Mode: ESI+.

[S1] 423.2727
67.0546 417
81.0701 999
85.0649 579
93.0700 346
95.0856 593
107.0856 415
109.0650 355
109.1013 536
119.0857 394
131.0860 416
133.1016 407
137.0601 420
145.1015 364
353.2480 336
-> Best ion formula, uncertain: C24H39O6+. Another ion of the same compound would help confirm this. Retention 4.0 min.
Annotated peaks: 67.0546 = C5H7+ | 81.0701 = C6H9+ | 85.0649 = C5H9O+ | 93.0700 = C7H9+ | 95.0856 = C7H11+ | 107.0856 = C8H11+ | 109.0650 = C7H9O+ | 109.1013 = C8H13+ | 119.0857 = C9H11+ | 131.0860 = C10H11+ | 133.1016 = C10H13+ | 137.0601 = C8H9O2+ | 145.1015 = C11H13+

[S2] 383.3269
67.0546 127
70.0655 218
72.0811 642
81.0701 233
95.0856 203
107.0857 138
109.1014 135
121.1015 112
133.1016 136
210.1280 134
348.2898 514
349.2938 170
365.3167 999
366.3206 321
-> Ion C22H43N2O3+, likely [M+H]+ of C22H42N2O3; structure open. Retention 4.0 min.
Annotated peaks: 67.0546 = C5H7+ | 70.0655 = C4H8N+ | 72.0811 = C4H10N+ | 81.0701 = C6H9+ | 95.0856 = C7H11+ | 107.0857 = C8H11+ | 109.1014 = C8H13+ | 121.1015 = C9H13+ | 133.1016 = C10H13+ | 348.2898 = C22H38NO2+ loss of H2O + NH3 | 365.3167 = C22H41N2O2+ loss of H2O

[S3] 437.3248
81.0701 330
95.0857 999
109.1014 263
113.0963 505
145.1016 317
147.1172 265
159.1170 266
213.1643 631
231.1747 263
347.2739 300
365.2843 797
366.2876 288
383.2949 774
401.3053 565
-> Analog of 5beta-Bufol (CC(CCCC(C)(O)CO)C1CCC2C3C(O)CC4CC(O)CCC4(C)C3CC(O)C12C); mass difference -16.0313, -CH4. So [M+H]+ of C26H44O5. The link is tentative. Retention 3.9 min.
Annotated peaks: 95.0857 = C7H11+ | 109.1014 = C8H13+ | 145.1016 = C11H13+ | 147.1172 = C11H15+ | 159.1170 = C12H15+ | 213.1643 = C16H21+ | 347.2739 = C26H35+ loss of H10O5 | 365.2843 = C26H37O+ loss of H8O4 | 383.2949 = C26H39O2+ loss of 3 H2O | 401.3053 = C26H41O3+ loss of 2 H2O

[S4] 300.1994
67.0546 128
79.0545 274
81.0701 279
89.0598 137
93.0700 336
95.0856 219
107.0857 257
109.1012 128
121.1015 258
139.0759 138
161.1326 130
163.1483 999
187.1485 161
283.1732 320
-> Ion formula C16H30NO2S+; adduct and structure open. Retention 4.2 min.
Annotated peaks: 67.0546 = C5H7+ | 79.0545 = C6H7+ | 81.0701 = C6H9+ | 93.0700 = C7H9+ | 95.0856 = C7H11+ | 107.0857 = C8H11+ loss of C8H19NO2S | 109.1012 = C8H13+ loss of C8H17NO2S | 121.1015 = C9H13+ loss of C7H17NO2S | 139.0759 = C8H11O2+ loss of C8H19NS | 161.1326 = C12H17+ loss of C4H13NO2S | 163.1483 = C12H19+ loss of C4H11NO2S | 187.1485 = C14H19+ loss of C2H11NO2S | 283.1732 = C16H27O2S+ loss of NH3

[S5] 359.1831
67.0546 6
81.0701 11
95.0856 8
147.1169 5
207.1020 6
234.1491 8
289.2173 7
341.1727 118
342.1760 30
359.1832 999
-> Ion C19H28NaO5+, likely [M+Na]+ of C19H28O5; structure open. Retention 4.3 min.
Annotated peaks: 67.0546 = C5H7+ | 81.0701 = C6H9+ | 95.0856 = C7H11+ | 147.1169 = C11H15+ | 207.1020 = C12H15O3+ loss of C7H13NaO2 | 341.1727 = C19H26NaO4+ loss of H2O | 359.1832 = precursor

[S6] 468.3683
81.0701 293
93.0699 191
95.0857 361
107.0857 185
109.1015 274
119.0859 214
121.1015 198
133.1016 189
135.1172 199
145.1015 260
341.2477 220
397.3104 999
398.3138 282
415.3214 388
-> Ion C27H50NO5+, likely [M+NH4]+ of C27H46O5; structure open. Retention 4.4 min.
Structure candidates for C27H46O5 [M+NH4]+, most likely first: 0.08 CCC1C(O)C2C(CC(O)C3(C)C(C(C)CC(C)C(=O)O)CCC23)C2(C)CCC(O)CC12 | 0.04 CCCC1C(O)C2C(CC(O)C3(C)C(C(C)CCC(=O)O)CCC23)C2(C)CCC(O)CC12 | 0.03 CCC1C(O)C2C3CCC(C(C)CCCC(=O)O)C3(C)CC(O)C2C2(C)CCC(O)CC12 | 0.85 other
Annotated peaks: 81.0701 = C6H9+ | 93.0699 = C7H9+ | 95.0857 = C7H11+ | 107.0857 = C8H11+ | 109.1015 = C8H13+ | 119.0859 = C9H11+ | 121.1015 = C9H13+ | 133.1016 = C10H13+ | 135.1172 = C10H15+ | 145.1015 = C11H13+ | 397.3104 = C27H41O2+ loss of H9NO3 | 415.3214 = C27H43O3+ loss of 2 H2O + NH3

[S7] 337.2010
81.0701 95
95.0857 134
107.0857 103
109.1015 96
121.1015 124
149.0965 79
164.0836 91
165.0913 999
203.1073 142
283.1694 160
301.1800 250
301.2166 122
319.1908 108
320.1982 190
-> Ion formula C19H29O5+; adduct and structure open. Retention 4.3 min.
Annotated peaks: 81.0701 = C6H9+ | 95.0857 = C7H11+ | 107.0857 = C8H11+ | 109.1015 = C8H13+ | 121.1015 = C9H13+ | 149.0965 = C10H13O+ loss of C9H16O4 | 165.0913 = C10H13O2+ loss of C9H16O3 | 203.1073 = C13H15O2+ loss of C6H14O3 | 283.1694 = C19H23O2+ loss of 3 H2O | 301.1800 = C19H25O3+ loss of 2 H2O | 319.1908 = C19H27O4+ loss of H2O | 320.1982 = C19H28O4+•

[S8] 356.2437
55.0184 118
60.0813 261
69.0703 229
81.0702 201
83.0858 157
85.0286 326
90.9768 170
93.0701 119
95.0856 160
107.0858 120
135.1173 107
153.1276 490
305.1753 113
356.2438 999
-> [M+H]+ of CAR 12:2;O, C19H33NO5 (rule-based lipid annotation). Retention 4.0 min.
Annotated peaks: 55.0184 = C3H3O+ | 60.0813 = C3H10N+ | 69.0703 = C5H9+ | 81.0702 = C6H9+ | 83.0858 = C6H11+ | 85.0286 = C4H5O2+ | 93.0701 = C7H9+ | 95.0856 = C7H11+ | 107.0858 = C8H11+ | 135.1173 = C10H15+ | 153.1276 = C10H17O+ | 356.2438 = precursor

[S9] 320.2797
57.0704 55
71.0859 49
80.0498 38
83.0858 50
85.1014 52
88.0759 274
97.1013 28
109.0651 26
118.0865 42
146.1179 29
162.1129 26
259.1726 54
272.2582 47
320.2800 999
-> Best ion formula, uncertain: C17H38NO4+. Retention 4.1 min.
Annotated peaks: 57.0704 = C4H9+ | 71.0859 = C5H11+ | 80.0498 = C5H6N+ | 83.0858 = C6H11+ | 85.1014 = C6H13+ | 88.0759 = C4H10NO+ | 97.1013 = C7H13+ | 109.0651 = C7H9O+ | 118.0865 = C5H12NO2+ | 146.1179 = C7H16NO2+ loss of C10H22O2 | 162.1129 = C7H16NO3+ loss of C10H22O | 272.2582 = C16H34NO2+ loss of CH4O2 | 320.2800 = precursor

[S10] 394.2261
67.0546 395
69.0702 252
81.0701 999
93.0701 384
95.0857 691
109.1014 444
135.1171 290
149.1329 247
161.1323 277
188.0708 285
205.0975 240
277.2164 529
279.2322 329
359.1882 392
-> Ion formula C18H36NO6S+; adduct and structure open. Retention 4.0 min.
Annotated peaks: 67.0546 = C5H7+ | 69.0702 = C5H9+ | 81.0701 = C6H9+ | 93.0701 = C7H9+ | 95.0857 = C7H11+ | 109.1014 = C8H13+ | 135.1171 = C10H15+ | 149.1329 = C11H17+ | 161.1323 = C12H17+ | 188.0708 = C11H10NO2+ | 359.1882 = C18H31O5S+ loss of H2O + NH3

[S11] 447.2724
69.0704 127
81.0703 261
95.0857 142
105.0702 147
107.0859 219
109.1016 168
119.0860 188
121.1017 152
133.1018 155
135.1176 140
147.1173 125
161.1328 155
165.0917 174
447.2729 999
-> Best ion formula, uncertain: C24H40NaO6+. Retention 4.5 min.
Annotated peaks: 69.0704 = C5H9+ | 81.0703 = C6H9+ | 95.0857 = C7H11+ | 105.0702 = C8H9+ | 107.0859 = C8H11+ | 109.1016 = C8H13+ | 119.0860 = C9H11+ | 121.1017 = C9H13+ | 133.1018 = C10H13+ | 135.1176 = C10H15+ | 147.1173 = C11H15+ | 161.1328 = C12H17+ | 165.0917 = C10H13O2+ | 447.2729 = precursor

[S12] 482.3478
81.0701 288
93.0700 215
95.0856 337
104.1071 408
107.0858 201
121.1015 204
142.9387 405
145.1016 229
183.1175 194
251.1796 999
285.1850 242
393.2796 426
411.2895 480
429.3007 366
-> Ion formula C27H48NO6+; adduct and structure open. Likely class: Steroids and steroid derivatives. Retention 4.0 min.
Annotated peaks: 81.0701 = C6H9+ | 93.0700 = C7H9+ | 95.0856 = C7H11+ | 107.0858 = C8H11+ | 121.1015 = C9H13+ | 145.1016 = C11H13+ | 183.1175 = C14H15+ | 251.1796 = C19H23+ | 393.2796 = C27H37O2+ loss of H11NO4 | 411.2895 = C27H39O3+ loss of H9NO3 | 429.3007 = C27H41O4+ loss of 2 H2O + NH3

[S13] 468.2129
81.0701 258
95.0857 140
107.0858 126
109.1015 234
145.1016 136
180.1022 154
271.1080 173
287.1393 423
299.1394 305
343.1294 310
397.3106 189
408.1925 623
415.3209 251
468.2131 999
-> Ion C25H30N3O6+, likely [M+H]+ of C25H29N3O6; structure open. Retention 3.9 min.
Annotated peaks: 81.0701 = C6H9+ | 95.0857 = C7H11+ | 107.0858 = C8H11+ | 109.1015 = C8H13+ | 145.1016 = C11H13+ | 180.1022 = C10H14NO2+ | 271.1080 = C15H15N2O3+ loss of C10H15NO3 | 287.1393 = C16H19N2O3+ loss of C9H11NO3 | 299.1394 = C17H19N2O3+ loss of C8H11NO3 | 343.1294 = C18H19N2O5+ loss of C7H11NO | 408.1925 = C23H26N3O4+ loss of C2H4O2 | 468.2131 = precursor

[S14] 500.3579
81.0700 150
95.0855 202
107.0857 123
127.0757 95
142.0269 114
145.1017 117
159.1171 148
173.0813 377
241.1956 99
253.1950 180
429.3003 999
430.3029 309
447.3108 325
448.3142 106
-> Level 3: related to the [M+NH4]+ ion of trihydroxycholestanoic acid, CC(CCCC(C)C1CCC2C3C(O)CC4CC(O)CCC4(C)C3CC(O)C12C)C(=O)O, with +O2 (+31.9898 Da). Likely C27H46O7, observed as [M+NH4]+. Treat the relationship as a lead only. Retention 4.0 min.
Annotated peaks: 81.0700 = C6H9+ | 95.0855 = C7H11+ | 107.0857 = C8H11+ | 127.0757 = C7H11O2+ | 145.1017 = C11H13+ | 159.1171 = C12H15+ | 241.1956 = C18H25+ | 253.1950 = C19H25+ | 429.3003 = C27H41O4+ loss of H9NO3 | 447.3108 = C27H43O5+ loss of 2 H2O + NH3

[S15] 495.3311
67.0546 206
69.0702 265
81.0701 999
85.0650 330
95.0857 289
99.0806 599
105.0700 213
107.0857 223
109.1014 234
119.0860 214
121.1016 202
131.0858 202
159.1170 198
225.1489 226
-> Ion formula C28H47O7+; adduct and structure open. Retention 4.1 min.
Structure candidates for C28H46O7 [M+H]+, most likely first: 0.10 Pladienolide A, CCC(O)C(C)C1OC1CC(C)C=CC=C(C)C1OC(=O)CC(O)CCC(C)(O)C(O)C=CC1C | 0.07 CCC(O)C(C)C1OC1CC(C)C=CC=CC1OC(=O)C(C)C(O)CCC(C)(O)C(O)C=CC1C | 0.04 CCC(O)C(C)C1OC1CC(C)(O)C=CC=C(C)C1OC(=O)CC(O)CCC(C)(O)CC=CC1C | 0.03 CCC(O)C(C)C1OC1CC(C)C=CC=C(C)C1OC(=O)CC(O)CCC(C)(O)CCC(=O)C1C | 0.76 other
Annotated peaks: 67.0546 = C5H7+ | 69.0702 = C5H9+ | 81.0701 = C6H9+ | 85.0650 = C5H9O+ | 95.0857 = C7H11+ | 99.0806 = C6H11O+ | 105.0700 = C8H9+ | 107.0857 = C8H11+ | 109.1014 = C8H13+ | 119.0860 = C9H11+ | 121.1016 = C9H13+ | 131.0858 = C10H11+ | 159.1170 = C12H15+ | 225.1489 = C13H21O3+

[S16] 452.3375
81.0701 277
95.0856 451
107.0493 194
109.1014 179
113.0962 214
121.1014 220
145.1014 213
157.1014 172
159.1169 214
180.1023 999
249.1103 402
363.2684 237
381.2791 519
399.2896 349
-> Ion formula C26H46NO5+; adduct and structure open. Retention 4.0 min.
Annotated peaks: 81.0701 = C6H9+ | 95.0856 = C7H11+ | 107.0493 = C7H7O+ | 109.1014 = C8H13+ | 113.0962 = C7H13O+ | 121.1014 = C9H13+ | 145.1014 = C11H13+ | 157.1014 = C12H13+ | 159.1169 = C12H15+ | 180.1023 = C10H14NO2+ | 363.2684 = C26H35O+ loss of H11NO4 | 381.2791 = C26H37O2+ loss of H9NO3 | 399.2896 = C26H39O3+ loss of 2 H2O + NH3

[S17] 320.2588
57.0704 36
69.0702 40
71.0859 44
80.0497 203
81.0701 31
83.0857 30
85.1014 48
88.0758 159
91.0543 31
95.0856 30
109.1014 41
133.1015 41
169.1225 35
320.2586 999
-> Ion formula C20H34NO2+; adduct and structure open. Retention 4.0 min.
Annotated peaks: 57.0704 = C4H9+ | 69.0702 = C5H9+ | 71.0859 = C5H11+ | 81.0701 = C6H9+ | 83.0857 = C6H11+ | 85.1014 = C6H13+ | 91.0543 = C7H7+ | 95.0856 = C7H11+ | 109.1014 = C8H13+ | 133.1015 = C10H13+ loss of C10H21NO2 | 169.1225 = C10H17O2+ loss of C10H17N | 320.2586 = precursor

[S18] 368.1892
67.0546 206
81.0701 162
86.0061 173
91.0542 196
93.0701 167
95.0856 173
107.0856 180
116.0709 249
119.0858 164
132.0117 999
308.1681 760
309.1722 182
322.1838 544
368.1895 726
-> Ion C19H30NO4S+, likely [M+H]+ of C19H29NO4S; structure open. Retention 4.0 min.
Annotated peaks: 67.0546 = C5H7+ | 81.0701 = C6H9+ | 86.0061 = C3H4NS+ | 91.0542 = C7H7+ | 93.0701 = C7H9+ | 95.0856 = C7H11+ | 107.0856 = C8H11+ | 116.0709 = C5H10NO2+ | 119.0858 = C9H11+ | 132.0117 = C4H6NO2S+ | 308.1681 = C17H26NO2S+ loss of C2H4O2 | 322.1838 = C18H28NO2S+ loss of CH2O2 | 368.1895 = precursor

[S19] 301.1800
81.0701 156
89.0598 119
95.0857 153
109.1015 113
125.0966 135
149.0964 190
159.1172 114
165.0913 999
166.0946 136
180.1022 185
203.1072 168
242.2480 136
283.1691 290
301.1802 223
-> Ion formula C19H25O3+; adduct and structure open. Retention 4.3 min.
Annotated peaks: 81.0701 = C6H9+ | 95.0857 = C7H11+ | 109.1015 = C8H13+ loss of C11H12O3 | 125.0966 = C8H13O+ loss of C11H12O2 | 149.0964 = C10H13O+ loss of C9H12O2 | 159.1172 = C12H15+ loss of C7H10O3 | 165.0913 = C10H13O2+ loss of C9H12O | 203.1072 = C13H15O2+ loss of C6H10O | 283.1691 = C19H23O2+ loss of H2O | 301.1802 = precursor

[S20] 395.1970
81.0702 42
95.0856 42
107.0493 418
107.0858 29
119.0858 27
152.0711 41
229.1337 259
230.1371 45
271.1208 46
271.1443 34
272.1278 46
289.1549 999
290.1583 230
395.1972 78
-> Ion C23H27N2O4+, likely [M+H]+ of C23H26N2O4; structure open. Retention 4.1 min.
Annotated peaks: 81.0702 = C6H9+ | 95.0856 = C7H11+ | 107.0493 = C7H7O+ | 152.0711 = C8H10NO2+ | 229.1337 = C14H17N2O+ loss of C9H10O3 | 272.1278 = C16H18NO3+ loss of C7H9NO | 289.1549 = C16H21N2O3+ loss of C7H6O | 395.1972 = precursor

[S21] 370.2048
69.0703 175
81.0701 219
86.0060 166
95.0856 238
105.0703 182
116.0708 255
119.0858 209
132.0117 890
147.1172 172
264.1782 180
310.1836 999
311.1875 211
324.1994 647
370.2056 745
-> Ion C19H32NO4S+, likely [M+H]+ of C19H31NO4S; structure open. Likely class: Carboxylic acids and derivatives. Retention 4.3 min.
Annotated peaks: 69.0703 = C5H9+ | 81.0701 = C6H9+ | 86.0060 = C3H4NS+ | 95.0856 = C7H11+ | 105.0703 = C8H9+ | 116.0708 = C5H10NO2+ | 119.0858 = C9H11+ | 132.0117 = C4H6NO2S+ | 147.1172 = C11H15+ | 264.1782 = C16H26NS+ loss of C3H6O4 | 310.1836 = C17H28NO2S+ loss of C2H4O2 | 324.1994 = C18H30NO2S+ loss of CH2O2 | 370.2056 = precursor

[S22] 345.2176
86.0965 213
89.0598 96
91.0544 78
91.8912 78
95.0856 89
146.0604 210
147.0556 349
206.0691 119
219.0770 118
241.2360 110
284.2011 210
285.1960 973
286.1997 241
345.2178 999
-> Ion C20H29N2O3+, likely [M+H]+ of C20H28N2O3; structure open. Retention 4.4 min.
Annotated peaks: 86.0965 = C5H12N+ | 91.0544 = C7H7+ | 95.0856 = C7H11+ | 146.0604 = C9H8NO+ loss of C11H21NO2 | 147.0556 = C8H7N2O+ loss of C12H22O2 | 206.0691 = C10H10N2O3+• | 219.0770 = C11H11N2O3+ loss of C9H18 | 284.2011 = C19H26NO+ loss of CH3NO2 | 285.1960 = C18H25N2O+ loss of C2H4O2 | 345.2178 = precursor

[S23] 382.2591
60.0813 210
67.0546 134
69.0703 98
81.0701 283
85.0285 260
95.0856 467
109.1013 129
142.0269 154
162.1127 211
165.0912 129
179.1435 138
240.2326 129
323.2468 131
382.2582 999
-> acylcarnitine; CAR 14:3;O; C21H35NO5; [M+H]+. The places of the oxygens and of any double bond are not determined. Retention 4.2 min.
Annotated peaks: 60.0813 = C3H10N+ | 67.0546 = C5H7+ | 69.0703 = C5H9+ | 81.0701 = C6H9+ | 85.0285 = C4H5O2+ | 95.0856 = C7H11+ | 109.1013 = C8H13+ | 142.0269 = C6H6O4+• | 162.1127 = C7H16NO3+ | 165.0912 = C10H13O2+ | 179.1435 = C12H19O+ | 240.2326 = C15H30NO+ loss of C6H6O4 | 323.2468 = C19H33NO3+• | 382.2582 = precursor

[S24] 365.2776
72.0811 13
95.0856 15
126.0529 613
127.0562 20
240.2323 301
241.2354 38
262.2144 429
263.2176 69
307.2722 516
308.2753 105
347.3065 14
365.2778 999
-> Lauramidopropyl betaine, CCCCCCCCCCCC(=O)NCCC[N+](C)(C)CC(=O)[O-] or a close isomer (C19H38N2O3, [M+Na]+). Likely class: Carboxylic acids and derivatives. Retention 4.2 min.
Structure candidates for C19H38N2O3 [M+Na]+, most likely first: 0.93 Lauramidopropyl betaine, CCCCCCCCCCCC(=O)NCCC[N+](C)(C)CC(=O)[O-] | 0.07 other
Annotated peaks: 126.0529 = C4H9NNaO2+ | 240.2323 = C15H30NO+ loss of C4H8NNaO2 | 262.2144 = C15H29NNaO+ loss of C4H9NO2 | 307.2722 = C17H36N2NaO+ loss of C2H2O2 | 365.2778 = precursor

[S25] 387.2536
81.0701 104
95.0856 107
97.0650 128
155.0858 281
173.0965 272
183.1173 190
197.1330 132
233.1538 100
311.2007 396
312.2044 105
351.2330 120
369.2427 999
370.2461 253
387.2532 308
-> Ion formula C24H35O4+; adduct and structure open. Likely class: Steroids and steroid derivatives. Retention 4.4 min.
Structure candidates, most likely first: 0.30 12alpha-hydroxy-3-oxochola-4,6-dien-24-oate, CC(CCC(=O)O)C1CCC2C3C=CC4=CC(=O)CCC4(C)C3CC(O)C12C as [M+H]+ | 0.05 7alpha,12alpha-dihydroxy-3-oxochol-4-en-24-oate, CC(CCC(=O)O)C1CCC2C3C(O)CC4=CC(=O)CCC4(C)C3CC(O)C12C as [M+H-H2O]+ | 0.65 other
Annotated peaks: 81.0701 = C6H9+ | 95.0856 = C7H11+ | 97.0650 = C6H9O+ | 155.0858 = C12H11+ | 173.0965 = C12H13O+ | 183.1173 = C14H15+ | 197.1330 = C15H17+ loss of C9H18O4 | 233.1538 = C15H21O2+ loss of C9H14O2 | 311.2007 = C21H27O2+ loss of C3H8O2 | 351.2330 = C24H31O2+ loss of 2 H2O | 369.2427 = C24H33O3+ loss of H2O | 387.2532 = precursor

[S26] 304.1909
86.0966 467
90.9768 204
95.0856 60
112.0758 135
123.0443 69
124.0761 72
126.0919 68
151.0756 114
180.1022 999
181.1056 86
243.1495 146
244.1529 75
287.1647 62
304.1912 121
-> Ion formula C18H26NO3+; adduct and structure open. Retention 4.1 min.
Annotated peaks: 86.0966 = C5H12N+ | 95.0856 = C7H11+ | 112.0758 = C6H10NO+ loss of C12H16O2 | 123.0443 = C7H7O2+ loss of C11H19NO | 124.0761 = C7H10NO+ loss of C11H16O2 | 126.0919 = C7H12NO+ loss of C11H14O2 | 151.0756 = C9H11O2+ loss of C9H15NO | 180.1022 = C10H14NO2+ loss of C8H12O | 287.1647 = C18H23O3+ loss of NH3 | 304.1912 = precursor

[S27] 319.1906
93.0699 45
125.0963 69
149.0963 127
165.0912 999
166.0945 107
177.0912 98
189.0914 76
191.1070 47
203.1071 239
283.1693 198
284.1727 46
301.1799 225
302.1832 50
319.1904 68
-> Ion formula C19H27O4+; adduct and structure open. Retention 4.3 min.
Annotated peaks: 93.0699 = C7H9+ | 125.0963 = C8H13O+ loss of C11H14O3 | 149.0963 = C10H13O+ loss of C9H14O3 | 165.0912 = C10H13O2+ loss of C9H14O2 | 177.0912 = C11H13O2+ loss of C8H14O2 | 189.0914 = C12H13O2+ loss of C7H14O2 | 191.1070 = C12H15O2+ loss of C7H12O2 | 203.1071 = C13H15O2+ loss of C6H12O2 | 283.1693 = C19H23O2+ loss of 2 H2O | 301.1799 = C19H25O3+ loss of H2O | 319.1904 = precursor

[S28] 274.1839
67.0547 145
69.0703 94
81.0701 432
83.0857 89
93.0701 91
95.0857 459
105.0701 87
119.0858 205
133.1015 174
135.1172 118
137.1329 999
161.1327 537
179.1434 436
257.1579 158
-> Ion formula C14H28NO2S+; adduct and structure open. Retention 3.9 min.
Annotated peaks: 67.0547 = C5H7+ | 69.0703 = C5H9+ | 81.0701 = C6H9+ loss of C8H19NO2S | 83.0857 = C6H11+ loss of C8H17NO2S | 93.0701 = C7H9+ loss of C7H19NO2S | 95.0857 = C7H11+ loss of C7H17NO2S | 105.0701 = C8H9+ loss of C6H19NO2S | 119.0858 = C9H11+ loss of C5H17NO2S | 133.1015 = C10H13+ loss of C4H15NO2S | 135.1172 = C10H15+ loss of C4H13NO2S | 137.1329 = C10H17+ loss of C4H11NO2S | 161.1327 = C12H17+ loss of C2H11NO2S | 179.1434 = C12H19O+ loss of C2H9NOS | 257.1579 = C14H25O2S+ loss of NH3

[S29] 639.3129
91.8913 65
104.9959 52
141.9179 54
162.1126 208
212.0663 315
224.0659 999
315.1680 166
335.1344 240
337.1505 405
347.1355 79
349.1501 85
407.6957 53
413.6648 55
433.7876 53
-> Unknown. Retention 4.5 min.

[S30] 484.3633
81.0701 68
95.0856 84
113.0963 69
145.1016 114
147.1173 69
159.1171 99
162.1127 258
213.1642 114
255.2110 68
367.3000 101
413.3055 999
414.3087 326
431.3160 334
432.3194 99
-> Ion formula C27H50NO6+; adduct and structure open. Likely class: Steroids and steroid derivatives. Retention 4.5 min.
Annotated peaks: 81.0701 = C6H9+ | 95.0856 = C7H11+ | 113.0963 = C7H13O+ | 145.1016 = C11H13+ | 147.1173 = C11H15+ | 159.1171 = C12H15+ | 162.1127 = C7H16NO3+ | 213.1642 = C16H21+ | 255.2110 = C19H27+ | 367.3000 = C26H39O+ loss of CH11NO5 | 413.3055 = C27H41O3+ loss of H9NO3 | 431.3160 = C27H43O4+ loss of 2 H2O + NH3

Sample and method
Sample origin: Homo sapiens
MS platform: Q Exactive
Study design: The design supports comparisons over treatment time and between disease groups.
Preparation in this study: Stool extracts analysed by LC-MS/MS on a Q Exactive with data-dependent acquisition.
Clinical group: inflammatory bowel disease
Material: feces
Time: week 4
Study: Untargeted Metabolomics Samples UCSD
